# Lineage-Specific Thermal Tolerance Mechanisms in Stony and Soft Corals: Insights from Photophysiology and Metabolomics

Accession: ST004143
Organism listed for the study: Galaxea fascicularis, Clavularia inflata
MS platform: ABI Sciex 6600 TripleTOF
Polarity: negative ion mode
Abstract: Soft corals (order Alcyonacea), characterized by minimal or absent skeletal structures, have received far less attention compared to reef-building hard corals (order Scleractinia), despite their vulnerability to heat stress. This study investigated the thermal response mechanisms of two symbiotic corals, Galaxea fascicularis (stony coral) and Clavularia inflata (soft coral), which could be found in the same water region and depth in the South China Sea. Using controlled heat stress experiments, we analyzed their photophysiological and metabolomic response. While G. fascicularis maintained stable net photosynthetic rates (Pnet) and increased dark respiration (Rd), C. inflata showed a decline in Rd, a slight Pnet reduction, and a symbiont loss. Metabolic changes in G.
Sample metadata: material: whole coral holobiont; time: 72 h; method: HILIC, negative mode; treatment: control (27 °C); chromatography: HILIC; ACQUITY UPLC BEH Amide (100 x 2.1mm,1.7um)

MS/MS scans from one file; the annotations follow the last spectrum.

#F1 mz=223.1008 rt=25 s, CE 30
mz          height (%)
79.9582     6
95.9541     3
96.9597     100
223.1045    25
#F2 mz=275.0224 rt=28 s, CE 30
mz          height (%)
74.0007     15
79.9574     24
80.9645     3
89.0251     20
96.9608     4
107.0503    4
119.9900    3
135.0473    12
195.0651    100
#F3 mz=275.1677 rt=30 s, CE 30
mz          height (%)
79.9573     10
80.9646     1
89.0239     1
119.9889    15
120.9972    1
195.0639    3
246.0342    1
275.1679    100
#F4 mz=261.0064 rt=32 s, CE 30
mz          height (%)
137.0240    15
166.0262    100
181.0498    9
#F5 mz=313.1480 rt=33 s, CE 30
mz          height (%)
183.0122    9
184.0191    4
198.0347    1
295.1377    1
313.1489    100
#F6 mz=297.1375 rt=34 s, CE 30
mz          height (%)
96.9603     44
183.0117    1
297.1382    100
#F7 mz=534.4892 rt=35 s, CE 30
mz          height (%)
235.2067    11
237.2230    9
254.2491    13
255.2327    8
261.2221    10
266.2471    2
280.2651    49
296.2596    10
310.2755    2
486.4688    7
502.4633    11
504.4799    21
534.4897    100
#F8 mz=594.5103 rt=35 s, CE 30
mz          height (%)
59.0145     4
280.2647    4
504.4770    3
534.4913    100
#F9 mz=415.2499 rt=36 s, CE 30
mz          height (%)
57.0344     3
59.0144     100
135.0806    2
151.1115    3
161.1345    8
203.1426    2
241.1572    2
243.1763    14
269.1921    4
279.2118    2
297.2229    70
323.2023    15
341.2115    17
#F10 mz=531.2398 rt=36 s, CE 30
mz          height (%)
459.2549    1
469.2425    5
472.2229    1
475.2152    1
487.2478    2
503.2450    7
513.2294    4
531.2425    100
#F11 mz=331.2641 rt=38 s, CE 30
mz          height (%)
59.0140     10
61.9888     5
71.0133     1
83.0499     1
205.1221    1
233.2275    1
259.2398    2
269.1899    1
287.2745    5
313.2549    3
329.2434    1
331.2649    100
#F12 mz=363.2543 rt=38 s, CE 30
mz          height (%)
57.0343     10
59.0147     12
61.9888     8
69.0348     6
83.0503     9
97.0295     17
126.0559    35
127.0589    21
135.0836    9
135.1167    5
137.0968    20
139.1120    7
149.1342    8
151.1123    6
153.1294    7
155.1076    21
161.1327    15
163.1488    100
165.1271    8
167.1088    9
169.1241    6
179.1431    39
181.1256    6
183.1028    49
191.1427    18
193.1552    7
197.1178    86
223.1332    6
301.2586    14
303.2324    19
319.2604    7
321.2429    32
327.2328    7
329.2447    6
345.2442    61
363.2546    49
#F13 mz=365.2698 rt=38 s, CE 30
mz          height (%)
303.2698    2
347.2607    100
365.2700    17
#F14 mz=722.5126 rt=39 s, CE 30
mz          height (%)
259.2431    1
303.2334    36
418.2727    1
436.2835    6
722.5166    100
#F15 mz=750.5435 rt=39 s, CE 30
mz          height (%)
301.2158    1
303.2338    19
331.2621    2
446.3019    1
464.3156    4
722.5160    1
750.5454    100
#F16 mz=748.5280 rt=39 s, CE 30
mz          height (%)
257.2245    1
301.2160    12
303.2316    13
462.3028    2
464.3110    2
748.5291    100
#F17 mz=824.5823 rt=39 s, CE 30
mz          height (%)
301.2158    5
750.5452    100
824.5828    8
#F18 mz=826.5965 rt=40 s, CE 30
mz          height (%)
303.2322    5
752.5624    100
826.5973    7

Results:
F1 (223.1008): The ion is C9H19O4S-.
F2 (275.0224): C10H11O7S-; most likely C10H12O7S as [M-H]-. No structure assigned.
Ranked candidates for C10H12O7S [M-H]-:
  0.16 COC(=O)C(O)Cc1ccc(OS(=O)(=O)O)cc1 (in silico)
  0.84 not listed
F3 (275.1677): C14H27O3S-; most likely C14H28O3S as [M-H]-. No structure assigned. Class: Organic sulfonic acids and derivatives.
Ranked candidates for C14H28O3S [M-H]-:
  0.44 tetradec-1-ene-1-sulfonic acid, CCCCCCCCCCCCC=CS(=O)(=O)O
  0.56 not listed
F4 (261.0064): C9H9O7S-; most likely C9H10O7S as [M-H]-. No structure assigned.
F5 (313.1480): C16H25O4S-; most likely C16H26O4S as [M-H]-. No structure assigned. Class: Benzene and substituted derivatives. (p = 0.98)
F6 (297.1375): C12H25O6S-; most likely C12H26O6S as [M-H]-. No structure assigned. Class: Organic sulfuric acids and derivatives.
F7 (534.4892): The ion is C34H64NO3-. Class: Sphingolipids. (p = 1.00)
F8 (594.5103): The ion is C36H68NO5-.
F9 (415.2499): The ion is C25H35O5-.
F10 (531.2398): Formula only (level 4): C23H30F2N10O3, [M-H]-.
F11 (331.2641): The ion is C22H35O2-. Class: Fatty Acyls.
F12 (363.2543): The ion is C22H35O4-. (p = 1.00)
F13 (365.2698): C22H37O4-; most likely C22H38O4 as [M-H]-. No structure assigned. Class: Fatty Acyls. (p = 0.99)
F14 (722.5126): C41H73NO7P-; most likely C41H74NO7P as [M-H]-. No structure assigned.
F15 (750.5435): Lipid PE O-38:5 (C43H78NO7P, [M-H]-); chains and positions are not fixed.
F16 (748.5280): Main product ions: 303.2316 C20H31O2-, 301.2160 C20H29O2-. C43H75NO7P-; most likely C43H76NO7P as [M-H]-. No structure assigned. Class: Glycerophospholipids. (p = 0.99)
F17 (824.5823): The ion is C46H83NO9P-. Class: Glycerophospholipids.
F18 (826.5965): Main product ions: 752.5624 C43H79NO7P-, 303.2322 C20H31O2-. Lipid PC O-36:4 (C44H82NO7P, [M+CH3COO]-); chains and positions are not fixed. (p = 0.93)
